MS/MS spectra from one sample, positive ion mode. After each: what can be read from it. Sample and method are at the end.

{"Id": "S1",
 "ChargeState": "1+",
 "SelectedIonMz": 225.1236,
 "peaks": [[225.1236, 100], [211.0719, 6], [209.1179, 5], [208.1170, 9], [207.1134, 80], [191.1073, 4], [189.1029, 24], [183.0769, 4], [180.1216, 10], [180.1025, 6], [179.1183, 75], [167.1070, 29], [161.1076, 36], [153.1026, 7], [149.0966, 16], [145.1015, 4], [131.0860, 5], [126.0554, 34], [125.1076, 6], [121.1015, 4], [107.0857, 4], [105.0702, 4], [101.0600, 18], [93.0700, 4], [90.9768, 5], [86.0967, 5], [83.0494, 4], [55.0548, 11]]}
Composition C11H17N2O3+; not identified further. RT 130 s.
Assigned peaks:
- m/z 225.1236 precursor
- m/z 207.1134 C11H15N2O2+ (loss of H2O)
- m/z 189.1029 C11H13N2O+ (loss of 2 H2O)
- m/z 183.0769 C8H11N2O3+ (loss of C3H6)
- m/z 180.1025 C10H14NO2+ (loss of CH3NO)
- m/z 179.1183 C10H15N2O+ (loss of CH2O2)
- m/z 167.1070 C10H15O2+ (loss of CH2N2O)
- m/z 161.1076 C10H13N2+ (loss of CH2O2 + H2O)
- m/z 153.1026 C8H13N2O+ (loss of C3H4O2)
- m/z 149.0966 C10H13O+ (loss of CH4N2O2)
- m/z 131.0860 C10H11+ (loss of CH6N2O3)
- m/z 126.0554 C6H8NO2+ (loss of C5H9NO)
- m/z 125.1076 C7H13N2+
- m/z 121.1015 C9H13+
- m/z 107.0857 C8H11+
- m/z 105.0702 C8H9+
- m/z 101.0600 C5H9O2+
- m/z 93.0700 C7H9+
- m/z 86.0967 C5H12N+
- m/z 83.0494 C5H7O+
- m/z 55.0548 C4H7+

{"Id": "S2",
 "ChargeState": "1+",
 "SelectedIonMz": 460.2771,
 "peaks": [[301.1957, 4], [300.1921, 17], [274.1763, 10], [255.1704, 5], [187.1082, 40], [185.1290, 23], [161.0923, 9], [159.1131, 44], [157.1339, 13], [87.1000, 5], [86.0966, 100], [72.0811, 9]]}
C20H38N5O7+; most likely C20H37N5O7 as [M+H]+. No structure assigned. Class: Carboxylic acids and derivatives. RT 131 s.
Possible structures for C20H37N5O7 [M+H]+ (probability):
- CCC(C)C(NC(=O)C(NC(=O)C(N)CO)C(C)C)C(=O)NC(C)C(=O)NC(C)C(=O)O (in silico): 0.11
- other: 0.89
Assigned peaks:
- m/z 300.1921 C14H26N3O4+
- m/z 274.1763 C12H24N3O4+
- m/z 255.1704 C13H23N2O3+
- m/z 187.1082 C8H15N2O3+
- m/z 185.1290 C9H17N2O2+
- m/z 161.0923 C6H13N2O3+
- m/z 159.1131 C7H15N2O2+
- m/z 157.1339 C8H17N2O+
- m/z 86.0966 C5H12N+
- m/z 72.0811 C4H10N+

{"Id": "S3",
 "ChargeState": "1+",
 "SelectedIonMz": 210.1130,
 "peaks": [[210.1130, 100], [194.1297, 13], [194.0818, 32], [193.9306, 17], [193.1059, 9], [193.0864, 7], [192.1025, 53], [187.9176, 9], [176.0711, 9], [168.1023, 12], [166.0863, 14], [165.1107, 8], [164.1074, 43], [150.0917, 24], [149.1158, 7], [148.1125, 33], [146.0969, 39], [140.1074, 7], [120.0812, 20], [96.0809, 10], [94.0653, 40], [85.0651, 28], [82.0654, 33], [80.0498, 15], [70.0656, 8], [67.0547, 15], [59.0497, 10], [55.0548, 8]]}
Composition C11H16NO3+; not identified further. May be an in-source fragment. RT 131 s.
Assigned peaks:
- m/z 210.1130 precursor
- m/z 194.0818 C10H12NO3+ (loss of CH4)
- m/z 193.0864 C11H13O3+ (loss of NH3)
- m/z 192.1025 C11H14NO2+ (loss of H2O)
- m/z 176.0711 C10H10NO2+ (loss of CH6O)
- m/z 168.1023 C9H14NO2+ (loss of C2H2O)
- m/z 166.0863 C9H12NO2+ (loss of C2H4O)
- m/z 164.1074 C10H14NO+ (loss of CH2O2)
- m/z 150.0917 C9H12NO+ (loss of C2H4O2)
- m/z 148.1125 C10H14N+ (loss of CH2O3)
- m/z 146.0969 C10H12N+ (loss of CH2O2 + H2O)
- m/z 140.1074 C8H14NO+ (loss of C3H2O2)
- m/z 120.0812 C8H10N+ (loss of C3H6O3)
- m/z 96.0809 C6H10N+
- m/z 94.0653 C6H8N+
- m/z 85.0651 C5H9O+
- m/z 82.0654 C5H8N+
- m/z 80.0498 C5H6N+
- m/z 70.0656 C4H8N+
- m/z 67.0547 C5H7+
- m/z 59.0497 C3H7O+
- m/z 55.0548 C4H7+

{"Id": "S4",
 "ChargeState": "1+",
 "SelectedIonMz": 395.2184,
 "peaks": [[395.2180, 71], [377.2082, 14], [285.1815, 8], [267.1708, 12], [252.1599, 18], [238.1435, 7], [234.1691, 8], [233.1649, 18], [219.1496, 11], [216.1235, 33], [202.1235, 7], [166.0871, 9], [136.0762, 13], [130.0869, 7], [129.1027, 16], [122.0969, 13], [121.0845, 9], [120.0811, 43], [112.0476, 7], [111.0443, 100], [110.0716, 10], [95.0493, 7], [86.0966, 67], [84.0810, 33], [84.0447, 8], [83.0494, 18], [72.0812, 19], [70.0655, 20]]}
C20H31N2O6+; most likely C20H30N2O6 as [M+H]+. No structure assigned. RT 131 s.
Assigned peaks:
- m/z 395.2180 precursor
- m/z 377.2082 C20H29N2O5+ (loss of H2O)
- m/z 285.1815 C14H25N2O4+
- m/z 267.1708 C14H23N2O3+
- m/z 252.1599 C14H22NO3+
- m/z 238.1435 C13H20NO3+
- m/z 233.1649 C14H21N2O+
- m/z 219.1496 C13H19N2O+
- m/z 216.1235 C10H18NO4+
- m/z 202.1235 C13H16NO+
- m/z 166.0871 C9H12NO2+
- m/z 136.0762 C8H10NO+
- m/z 130.0869 C6H12NO2+
- m/z 129.1027 C6H13N2O+
- m/z 122.0969 C8H12N+
- m/z 120.0811 C8H10N+
- m/z 111.0443 C6H7O2+
- m/z 95.0493 C6H7O+
- m/z 86.0966 C5H12N+
- m/z 84.0810 C5H10N+
- m/z 84.0447 C4H6NO+
- m/z 83.0494 C5H7O+
- m/z 72.0812 C4H10N+
- m/z 70.0655 C4H8N+

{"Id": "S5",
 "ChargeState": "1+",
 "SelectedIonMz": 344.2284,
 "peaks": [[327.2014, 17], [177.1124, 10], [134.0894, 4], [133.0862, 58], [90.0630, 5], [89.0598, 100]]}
C14H30O8, seen as [M+NH4]+; assigned to heptaethylene glycol, OCCOCCOCCOCCOCCOCCOCCO. Class: Organooxygen compounds. RT 132 s.
Possible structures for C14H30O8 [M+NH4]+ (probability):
- heptaethylene glycol, OCCOCCOCCOCCOCCOCCOCCO: 0.96
- other: 0.04
Assigned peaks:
- m/z 327.2014 C14H31O8+ (loss of NH3)
- m/z 177.1124 C8H17O4+
- m/z 133.0862 C6H13O3+
- m/z 89.0598 C4H9O2+

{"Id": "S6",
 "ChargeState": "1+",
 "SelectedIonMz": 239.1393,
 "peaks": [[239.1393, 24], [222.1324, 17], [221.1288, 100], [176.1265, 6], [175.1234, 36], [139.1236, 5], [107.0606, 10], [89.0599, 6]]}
C12H19N2O3+; most likely C12H18N2O3 as [M+H]+. No structure assigned. Class: Carboxylic acids and derivatives. RT 133 s.
Assigned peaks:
- m/z 239.1393 precursor
- m/z 221.1288 C12H17N2O2+ (loss of H2O)
- m/z 175.1234 C11H15N2+ (loss of CH2O2 + H2O)
- m/z 139.1236 C8H15N2+
- m/z 107.0606 C6H7N2+

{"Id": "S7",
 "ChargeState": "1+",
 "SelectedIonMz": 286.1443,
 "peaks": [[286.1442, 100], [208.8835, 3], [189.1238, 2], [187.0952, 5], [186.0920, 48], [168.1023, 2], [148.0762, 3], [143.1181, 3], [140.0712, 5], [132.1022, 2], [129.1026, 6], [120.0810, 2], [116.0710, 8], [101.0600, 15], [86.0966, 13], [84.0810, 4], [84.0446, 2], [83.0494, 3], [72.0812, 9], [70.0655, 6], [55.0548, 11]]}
Composition C17H20NO3+; not identified further. RT 137 s.
Assigned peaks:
- m/z 286.1442 precursor
- m/z 186.0920 C12H12NO+
- m/z 168.1023 C9H14NO2+
- m/z 148.0762 C9H10NO+
- m/z 140.0712 C7H10NO2+
- m/z 132.1022 C6H14NO2+
- m/z 120.0810 C8H10N+
- m/z 116.0710 C5H10NO2+
- m/z 101.0600 C5H9O2+
- m/z 86.0966 C5H12N+
- m/z 84.0810 C5H10N+
- m/z 84.0446 C4H6NO+
- m/z 83.0494 C5H7O+
- m/z 72.0812 C4H10N+
- m/z 70.0655 C4H8N+
- m/z 55.0548 C4H7+

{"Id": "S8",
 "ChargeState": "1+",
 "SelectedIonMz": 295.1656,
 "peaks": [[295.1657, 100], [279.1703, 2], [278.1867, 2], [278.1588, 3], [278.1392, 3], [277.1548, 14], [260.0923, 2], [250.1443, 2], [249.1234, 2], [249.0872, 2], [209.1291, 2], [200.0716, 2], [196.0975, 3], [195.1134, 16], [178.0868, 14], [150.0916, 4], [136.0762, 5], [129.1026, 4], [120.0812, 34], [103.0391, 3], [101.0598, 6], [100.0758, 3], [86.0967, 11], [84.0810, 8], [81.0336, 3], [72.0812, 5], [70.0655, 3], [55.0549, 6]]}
Composition C15H23N2O4+; not identified further. RT 137 s.
Assigned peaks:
- m/z 295.1657 precursor
- m/z 278.1392 C15H20NO4+ (loss of NH3)
- m/z 277.1548 C15H21N2O3+ (loss of H2O)
- m/z 250.1443 C14H20NO3+ (loss of CH3NO)
- m/z 249.1234 C13H17N2O3+ (loss of C2H6O)
- m/z 209.1291 C11H17N2O2+ (loss of C4H6O2)
- m/z 200.0716 C12H10NO2+ (loss of C3H13NO2)
- m/z 196.0975 C10H14NO3+ (loss of C5H9NO)
- m/z 195.1134 C10H15N2O2+
- m/z 178.0868 C10H12NO2+
- m/z 150.0916 C9H12NO+
- m/z 136.0762 C8H10NO+
- m/z 129.1026 C6H13N2O+
- m/z 120.0812 C8H10N+
- m/z 103.0391 C4H7O3+
- m/z 101.0598 C5H9O2+
- m/z 100.0758 C5H10NO+
- m/z 86.0967 C5H12N+
- m/z 84.0810 C5H10N+
- m/z 81.0336 C5H5O+
- m/z 72.0812 C4H10N+
- m/z 70.0655 C4H8N+
- m/z 55.0549 C4H7+

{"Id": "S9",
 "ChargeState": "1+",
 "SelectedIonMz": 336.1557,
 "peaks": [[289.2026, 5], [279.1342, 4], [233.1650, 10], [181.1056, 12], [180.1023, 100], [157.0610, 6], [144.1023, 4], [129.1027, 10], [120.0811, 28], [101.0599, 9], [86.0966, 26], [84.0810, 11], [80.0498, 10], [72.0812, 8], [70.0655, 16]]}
Ion C16H22N3O5+; neutral C16H21N3O5, RDBE 8; structure open. RT 138 s.
Assigned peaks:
- m/z 279.1342 C14H19N2O4+ (loss of C2H3NO)
- m/z 233.1650 C14H21N2O+
- m/z 180.1023 C10H14NO2+
- m/z 157.0610 C6H9N2O3+
- m/z 144.1023 C7H14NO2+
- m/z 129.1027 C6H13N2O+
- m/z 120.0811 C8H10N+
- m/z 101.0599 C5H9O2+
- m/z 86.0966 C5H12N+
- m/z 84.0810 C5H10N+
- m/z 80.0498 C5H6N+
- m/z 72.0812 C4H10N+
- m/z 70.0655 C4H8N+

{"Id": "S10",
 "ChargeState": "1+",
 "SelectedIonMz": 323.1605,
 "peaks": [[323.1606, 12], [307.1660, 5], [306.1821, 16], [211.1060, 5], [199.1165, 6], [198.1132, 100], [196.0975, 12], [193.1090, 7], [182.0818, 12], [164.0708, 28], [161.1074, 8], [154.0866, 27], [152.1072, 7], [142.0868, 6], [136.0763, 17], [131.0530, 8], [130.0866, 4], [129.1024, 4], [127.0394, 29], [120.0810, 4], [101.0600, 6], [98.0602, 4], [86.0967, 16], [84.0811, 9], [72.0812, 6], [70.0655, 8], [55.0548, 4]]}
Ion formula probably C16H23N2O5+. RT 138 s.
Assigned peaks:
- m/z 323.1606 precursor
- m/z 198.1132 C10H16NO3+
- m/z 196.0975 C10H14NO3+
- m/z 182.0818 C9H12NO3+
- m/z 164.0708 C9H10NO2+
- m/z 161.1074 C10H13N2+
- m/z 154.0866 C8H12NO2+
- m/z 152.1072 C9H14NO+
- m/z 142.0868 C7H12NO2+
- m/z 136.0763 C8H10NO+
- m/z 130.0866 C6H12NO2+
- m/z 129.1024 C6H13N2O+
- m/z 127.0394 C6H7O3+
- m/z 120.0810 C8H10N+
- m/z 101.0600 C5H9O2+
- m/z 98.0602 C5H8NO+
- m/z 86.0967 C5H12N+
- m/z 84.0811 C5H10N+
- m/z 72.0812 C4H10N+
- m/z 70.0655 C4H8N+
- m/z 55.0548 C4H7+

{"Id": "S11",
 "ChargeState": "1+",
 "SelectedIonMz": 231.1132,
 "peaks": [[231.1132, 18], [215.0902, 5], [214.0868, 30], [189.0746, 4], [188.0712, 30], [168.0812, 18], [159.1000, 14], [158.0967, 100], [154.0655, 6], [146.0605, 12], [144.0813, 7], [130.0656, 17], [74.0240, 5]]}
Tetrahydroharman-3-carboxylic acid, C13H14N2O2, [M+H]+, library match (level 2). SMILES CC1NC(C(=O)O)Cc2c1[nH]c1ccccc21. Compound class: Alkaloids and derivatives > Harmala alkaloids. RT 139 s.
Assigned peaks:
- m/z 231.1132 precursor
- m/z 214.0868 C13H12NO2+ (loss of NH3)
- m/z 188.0712 C11H10NO2+ (loss of C2H5N)
- m/z 168.0812 C12H10N+ (loss of CH5NO2)
- m/z 158.0967 C11H12N+ (loss of C2H3NO2)
- m/z 154.0655 C11H8N+ (loss of C2H7NO2)
- m/z 146.0605 C9H8NO+ (loss of C4H7NO)
- m/z 144.0813 C10H10N+ (loss of C3H5NO2)
- m/z 130.0656 C9H8N+ indolylmethyl (quinolinium)
- m/z 74.0240 C2H4NO2+

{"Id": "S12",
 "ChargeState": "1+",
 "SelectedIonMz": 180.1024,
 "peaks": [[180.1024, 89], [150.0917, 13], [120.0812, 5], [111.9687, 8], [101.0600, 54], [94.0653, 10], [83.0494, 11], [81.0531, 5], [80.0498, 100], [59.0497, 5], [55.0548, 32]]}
Composition C10H14NO2+; not identified further. RT 141 s.
Possible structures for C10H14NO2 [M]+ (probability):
- carboxybutylpyridinium, O=C(O)CCCC[n+]1ccccc1: 0.15
- other: 0.85
Assigned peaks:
- m/z 180.1024 precursor
- m/z 150.0917 C9H12NO+ (loss of CH2O)
- m/z 120.0812 C8H10N+ (loss of C2H4O2)
- m/z 101.0600 C5H9O2+ (loss of C5H5N)
- m/z 94.0653 C6H8N+ (loss of C4H6O2)
- m/z 83.0494 C5H7O+ (loss of C5H7NO)
- m/z 80.0498 C5H6N+
- m/z 59.0497 C3H7O+
- m/z 55.0548 C4H7+

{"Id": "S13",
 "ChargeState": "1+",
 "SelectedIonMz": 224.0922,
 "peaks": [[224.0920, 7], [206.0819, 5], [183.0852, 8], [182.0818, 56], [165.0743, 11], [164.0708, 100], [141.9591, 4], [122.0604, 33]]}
C11H14NO4+; most likely C11H13NO4 as [M+H]+. No structure assigned. Class: Phenylpropanoic acids. RT 141 s.
Possible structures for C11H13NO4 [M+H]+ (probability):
- 3-(3-acetamido-4-hydroxyphenyl)propanoic acid, CC(=O)Nc1cc(CCC(=O)O)ccc1O: 0.26
- other: 0.74
Assigned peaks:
- m/z 224.0920 precursor
- m/z 206.0819 C11H12NO3+ (loss of H2O)
- m/z 182.0818 C9H12NO3+ (loss of C2H2O)
- m/z 164.0708 C9H10NO2+ (loss of C2H4O2)
- m/z 122.0604 C7H8NO+

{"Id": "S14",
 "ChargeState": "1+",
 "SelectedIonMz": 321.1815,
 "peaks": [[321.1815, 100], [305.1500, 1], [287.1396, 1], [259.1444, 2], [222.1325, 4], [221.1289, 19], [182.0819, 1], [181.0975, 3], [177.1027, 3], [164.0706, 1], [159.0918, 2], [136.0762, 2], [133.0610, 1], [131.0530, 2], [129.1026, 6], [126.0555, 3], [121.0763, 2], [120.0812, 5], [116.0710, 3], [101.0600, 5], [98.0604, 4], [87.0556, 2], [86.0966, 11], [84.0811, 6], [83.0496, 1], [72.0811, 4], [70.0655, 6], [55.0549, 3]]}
Ion formula probably C17H25N2O4+. Another ion of the same compound would help confirm this. RT 141 s.
Assigned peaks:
- m/z 321.1815 precursor
- m/z 305.1500 C16H21N2O4+ (loss of CH4)
- m/z 287.1396 C16H19N2O3+ (loss of CH6O)
- m/z 259.1444 C15H19N2O2+ (loss of C2H6O2)
- m/z 221.1289 C12H17N2O2+
- m/z 182.0819 C9H12NO3+
- m/z 181.0975 C9H13N2O2+
- m/z 177.1027 C10H13N2O+
- m/z 164.0706 C9H10NO2+
- m/z 159.0918 C10H11N2+
- m/z 136.0762 C8H10NO+
- m/z 133.0610 C4H9N2O3+
- m/z 129.1026 C6H13N2O+
- m/z 126.0555 C6H8NO2+
- m/z 121.0763 C7H9N2+
- m/z 120.0812 C8H10N+
- m/z 116.0710 C5H10NO2+
- m/z 101.0600 C5H9O2+
- m/z 98.0604 C5H8NO+
- m/z 87.0556 C3H7N2O+
- m/z 86.0966 C5H12N+
- m/z 84.0811 C5H10N+
- m/z 83.0496 C5H7O+
- m/z 72.0811 C4H10N+
- m/z 70.0655 C4H8N+
- m/z 55.0549 C4H7+

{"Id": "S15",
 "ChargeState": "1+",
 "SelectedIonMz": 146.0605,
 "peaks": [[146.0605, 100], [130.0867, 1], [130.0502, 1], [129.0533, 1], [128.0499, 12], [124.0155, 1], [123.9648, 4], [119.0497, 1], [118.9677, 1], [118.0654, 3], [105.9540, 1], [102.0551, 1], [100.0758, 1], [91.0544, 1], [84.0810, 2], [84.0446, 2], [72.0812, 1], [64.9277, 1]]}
Composition C9H8NO+; not identified further. RT 146 s.
Assigned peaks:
- m/z 146.0605 precursor
- m/z 128.0499 C9H6N+ (loss of H2O)
- m/z 119.0497 C8H7O+ (loss of HCN)
- m/z 118.0654 C8H8N+ (loss of CO)
- m/z 91.0544 C7H7+ (loss of C2HNO)

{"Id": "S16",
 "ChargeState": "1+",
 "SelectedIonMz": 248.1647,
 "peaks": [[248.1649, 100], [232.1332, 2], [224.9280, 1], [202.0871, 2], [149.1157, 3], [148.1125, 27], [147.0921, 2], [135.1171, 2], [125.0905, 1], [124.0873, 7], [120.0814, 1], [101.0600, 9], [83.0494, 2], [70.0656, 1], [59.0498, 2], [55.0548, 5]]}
Composition C15H22NO2+; not identified further. RT 146 s.
Assigned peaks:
- m/z 248.1649 precursor
- m/z 232.1332 C14H18NO2+ (loss of CH4)
- m/z 148.1125 C10H14N+
- m/z 135.1171 C10H15+
- m/z 120.0814 C8H10N+
- m/z 101.0600 C5H9O2+
- m/z 83.0494 C5H7O+
- m/z 70.0656 C4H8N+
- m/z 59.0498 C3H7O+
- m/z 55.0548 C4H7+

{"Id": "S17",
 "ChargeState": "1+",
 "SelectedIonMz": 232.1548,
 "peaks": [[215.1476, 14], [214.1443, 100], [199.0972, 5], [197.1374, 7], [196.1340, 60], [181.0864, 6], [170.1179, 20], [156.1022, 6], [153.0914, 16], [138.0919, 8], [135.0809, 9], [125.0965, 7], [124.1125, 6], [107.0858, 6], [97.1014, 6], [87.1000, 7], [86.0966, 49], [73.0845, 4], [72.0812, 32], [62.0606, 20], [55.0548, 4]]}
Composition C11H22NO4+; not identified further. RT 152 s.
Assigned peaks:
- m/z 214.1443 C11H20NO3+ (loss of H2O)
- m/z 196.1340 C11H18NO2+ (loss of 2 H2O)
- m/z 170.1179 C9H16NO2+ (loss of C2H6O2)
- m/z 156.1022 C8H14NO2+ (loss of C3H8O2)
- m/z 153.0914 C9H13O2+ (loss of C2H9NO2)
- m/z 138.0919 C8H12NO+ (loss of C3H10O3)
- m/z 135.0809 C9H11O+ (loss of C2H11NO3)
- m/z 125.0965 C8H13O+
- m/z 124.1125 C8H14N+
- m/z 107.0858 C8H11+
- m/z 97.1014 C7H13+
- m/z 86.0966 C5H12N+
- m/z 72.0812 C4H10N+
- m/z 62.0606 C2H8NO+
- m/z 55.0548 C4H7+

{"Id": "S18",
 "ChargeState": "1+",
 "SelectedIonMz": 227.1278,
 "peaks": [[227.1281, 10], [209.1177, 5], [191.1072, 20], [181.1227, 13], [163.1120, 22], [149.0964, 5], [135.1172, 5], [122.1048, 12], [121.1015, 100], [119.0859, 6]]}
Composition C12H19O4+; not identified further. RT 156 s.
Assigned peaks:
- m/z 227.1281 precursor
- m/z 209.1177 C12H17O3+ (loss of H2O)
- m/z 191.1072 C12H15O2+ (loss of 2 H2O)
- m/z 181.1227 C11H17O2+ (loss of CH2O2)
- m/z 163.1120 C11H15O+ (loss of CH2O2 + H2O)
- m/z 149.0964 C10H13O+ (loss of C2H6O3)
- m/z 135.1172 C10H15+ (loss of C2H4O4)
- m/z 121.1015 C9H13+
- m/z 119.0859 C9H11+

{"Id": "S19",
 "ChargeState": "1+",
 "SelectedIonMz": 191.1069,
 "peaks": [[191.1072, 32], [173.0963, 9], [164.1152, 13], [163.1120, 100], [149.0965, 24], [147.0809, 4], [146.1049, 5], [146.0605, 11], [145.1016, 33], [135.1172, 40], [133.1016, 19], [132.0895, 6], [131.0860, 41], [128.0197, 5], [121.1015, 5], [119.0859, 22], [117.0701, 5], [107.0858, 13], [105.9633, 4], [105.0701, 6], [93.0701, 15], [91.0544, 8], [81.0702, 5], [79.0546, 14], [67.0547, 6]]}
Composition C12H15O2+; not identified further. RT 156 s.
Assigned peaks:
- m/z 191.1072 precursor
- m/z 173.0963 C12H13O+ (loss of H2O)
- m/z 163.1120 C11H15O+ (loss of CO)
- m/z 149.0965 C10H13O+ (loss of C2H2O)
- m/z 147.0809 C10H11O+ (loss of C2H4O)
- m/z 145.1016 C11H13+ (loss of CH2O2)
- m/z 135.1172 C10H15+ (loss of C2O2)
- m/z 133.1016 C10H13+ (loss of C2H2O2)
- m/z 131.0860 C10H11+ (loss of C2H4O2)
- m/z 121.1015 C9H13+ (loss of C3H2O2)
- m/z 119.0859 C9H11+ (loss of C3H4O2)
- m/z 117.0701 C9H9+ (loss of C3H6O2)
- m/z 107.0858 C8H11+ (loss of C4H4O2)
- m/z 105.0701 C8H9+ (loss of C4H6O2)
- m/z 93.0701 C7H9+ (loss of C5H6O2)
- m/z 91.0544 C7H7+
- m/z 81.0702 C6H9+
- m/z 79.0546 C6H7+
- m/z 67.0547 C5H7+

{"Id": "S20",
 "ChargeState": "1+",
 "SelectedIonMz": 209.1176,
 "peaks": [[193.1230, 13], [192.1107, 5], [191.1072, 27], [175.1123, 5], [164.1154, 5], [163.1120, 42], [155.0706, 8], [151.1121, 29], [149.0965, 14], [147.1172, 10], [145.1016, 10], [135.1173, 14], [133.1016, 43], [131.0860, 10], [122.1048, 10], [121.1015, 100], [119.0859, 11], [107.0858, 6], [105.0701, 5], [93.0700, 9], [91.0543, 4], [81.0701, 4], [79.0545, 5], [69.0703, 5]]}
Composition C12H17O3+; not identified further. RT 156 s.
Assigned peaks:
- m/z 191.1072 C12H15O2+ (loss of H2O)
- m/z 163.1120 C11H15O+ (loss of CH2O2)
- m/z 155.0706 C8H11O3+ (loss of C4H6)
- m/z 151.1121 C10H15O+ (loss of C2H2O2)
- m/z 149.0965 C10H13O+ (loss of C2H4O2)
- m/z 147.1172 C11H15+ (loss of CH2O3)
- m/z 145.1016 C11H13+ (loss of CH2O2 + H2O)
- m/z 135.1173 C10H15+ (loss of C2H2O3)
- m/z 133.1016 C10H13+ (loss of C2H4O3)
- m/z 131.0860 C10H11+ (loss of C2H6O3)
- m/z 121.1015 C9H13+ (loss of C3H4O3)
- m/z 119.0859 C9H11+ (loss of C3H6O3)
- m/z 107.0858 C8H11+
- m/z 105.0701 C8H9+
- m/z 93.0700 C7H9+
- m/z 91.0543 C7H7+
- m/z 81.0701 C6H9+
- m/z 79.0545 C6H7+
- m/z 69.0703 C5H9+

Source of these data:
Organism or sample type: Homo sapiens
Mass spectrometer: Q Exactive
Preparation in this study: Feces extracted with methanol-water (1:1), sulfadimethoxine internal standard; reverse phase C18 LC, Q Exactive, electrospray positive mode.
Study design: NIST research-grade test materials of homogenized human fecal material (vegan and omnivore; lyophilized and aqueous) were analysed by untracked LC-MS/MS in positive mode. The design compares material types and sample preparation protocols, with blanks and QC mixes run alongside.
Extract: methanol-water (1:1)
Material: feces
Material form: aqueous
Treatment: vegan diet
Method: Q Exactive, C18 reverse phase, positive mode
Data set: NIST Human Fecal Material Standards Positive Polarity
